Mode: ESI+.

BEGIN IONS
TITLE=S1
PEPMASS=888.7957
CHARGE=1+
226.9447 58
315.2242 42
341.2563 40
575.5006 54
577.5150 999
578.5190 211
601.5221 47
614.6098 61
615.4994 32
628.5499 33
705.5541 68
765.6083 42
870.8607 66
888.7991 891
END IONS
Unknown. Eluted at 74.3 min.

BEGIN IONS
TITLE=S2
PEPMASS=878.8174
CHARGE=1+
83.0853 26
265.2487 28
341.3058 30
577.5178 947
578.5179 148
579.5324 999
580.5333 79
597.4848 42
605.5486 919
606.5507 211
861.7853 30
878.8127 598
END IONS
[M+NH4]+ of TG 52:1, C55H104O6 (rule-based lipid annotation). Eluted at 71.8 min.
Peak assignments: 878.8127 C55H108NO6+ (precursor); 605.5486 C39H73O4+; 579.5324 C37H71O4+; 577.5178 C37H69O4+

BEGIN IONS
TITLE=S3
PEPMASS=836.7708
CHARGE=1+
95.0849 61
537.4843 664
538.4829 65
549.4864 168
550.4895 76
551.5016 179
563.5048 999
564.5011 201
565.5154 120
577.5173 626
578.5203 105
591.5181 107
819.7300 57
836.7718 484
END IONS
Lipid: TG 49:1 (C52H98O6, [M+NH4]+). Eluted at 73.5 min.
Peak assignments: 836.7718 C52H102NO6+ (precursor); 591.5181 C37H69NO4+•; 577.5173 C37H69O4+; 565.5154 C36H69O4+; 563.5048 C36H67O4+; 551.5016 C35H67O4+; 549.4864 C35H65O4+; 538.4829 C33H64NO4+; 537.4843 C34H65O4+; 95.0849 C7H11+

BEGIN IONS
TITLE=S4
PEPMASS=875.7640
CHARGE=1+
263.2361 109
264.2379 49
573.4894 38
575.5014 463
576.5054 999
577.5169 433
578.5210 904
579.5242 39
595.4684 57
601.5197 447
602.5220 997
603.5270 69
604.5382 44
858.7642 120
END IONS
No annotation. Eluted at 75.4 min.

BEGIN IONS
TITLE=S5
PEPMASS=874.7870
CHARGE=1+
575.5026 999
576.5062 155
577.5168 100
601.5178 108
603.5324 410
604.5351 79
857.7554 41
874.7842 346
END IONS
Level 3: TG 52:3 | C55H100O6 | [M+NH4]+. Sum composition; the individual chains are not resolved. Eluted at 72.3 min.
Peak assignments: 874.7842 C55H104NO6+ (precursor); 857.7554 C55H101O6+ (loss of NH3); 603.5324 C39H71O4+; 601.5178 C39H69O4+; 577.5168 C37H69O4+; 575.5026 C37H67O4+

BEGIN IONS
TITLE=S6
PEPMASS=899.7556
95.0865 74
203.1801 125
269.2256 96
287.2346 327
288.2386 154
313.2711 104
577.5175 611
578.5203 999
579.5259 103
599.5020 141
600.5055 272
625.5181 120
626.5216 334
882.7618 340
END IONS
Unassigned. Eluted at 71.9 min.

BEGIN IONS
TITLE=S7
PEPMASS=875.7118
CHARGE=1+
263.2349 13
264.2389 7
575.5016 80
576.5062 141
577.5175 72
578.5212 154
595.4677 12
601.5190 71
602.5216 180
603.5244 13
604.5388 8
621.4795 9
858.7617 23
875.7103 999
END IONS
Unknown. Eluted at 75.6 min.

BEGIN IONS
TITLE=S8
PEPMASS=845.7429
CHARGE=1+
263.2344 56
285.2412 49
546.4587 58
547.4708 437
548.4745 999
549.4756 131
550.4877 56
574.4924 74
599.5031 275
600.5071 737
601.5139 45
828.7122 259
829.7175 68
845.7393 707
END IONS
Unassigned. Eluted at 73.1 min.

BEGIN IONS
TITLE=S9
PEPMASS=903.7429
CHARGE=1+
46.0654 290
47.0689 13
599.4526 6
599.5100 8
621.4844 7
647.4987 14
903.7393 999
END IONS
No confident match or formula. Eluted at 72.9 min.

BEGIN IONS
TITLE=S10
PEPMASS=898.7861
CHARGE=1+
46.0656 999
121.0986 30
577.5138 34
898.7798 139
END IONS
No confident match or formula. Eluted at 75.6 min.

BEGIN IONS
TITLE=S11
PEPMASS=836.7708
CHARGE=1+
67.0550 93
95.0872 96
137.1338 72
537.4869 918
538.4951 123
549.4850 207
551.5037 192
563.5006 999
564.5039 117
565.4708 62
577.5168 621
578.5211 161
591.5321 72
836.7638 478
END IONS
[M+NH4]+ of TG 49:1, C52H98O6 (rule-based lipid annotation). Eluted at 73.1 min.
Peak assignments: 836.7638 C52H102NO6+ (precursor); 591.5321 C38H71O4+; 577.5168 C37H69O4+; 563.5006 C36H67O4+; 551.5037 C35H67O4+; 549.4850 C35H65O4+; 537.4869 C34H65O4+; 67.0550 C5H7+

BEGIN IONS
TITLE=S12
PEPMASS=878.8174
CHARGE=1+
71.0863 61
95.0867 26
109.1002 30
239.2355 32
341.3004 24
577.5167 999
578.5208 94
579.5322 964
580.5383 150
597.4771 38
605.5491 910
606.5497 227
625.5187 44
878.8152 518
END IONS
[M+NH4]+ of TG 52:1, C55H104O6 (rule-based lipid annotation). Eluted at 72.4 min.
Peak assignments: 878.8152 C55H108NO6+ (precursor); 605.5491 C39H73O4+; 579.5322 C37H71O4+; 577.5167 C37H69O4+; 71.0863 C5H11+

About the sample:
Organism or sample type: Homo sapiens
MS platform: 6545 Q-TOF LC/MS
Title: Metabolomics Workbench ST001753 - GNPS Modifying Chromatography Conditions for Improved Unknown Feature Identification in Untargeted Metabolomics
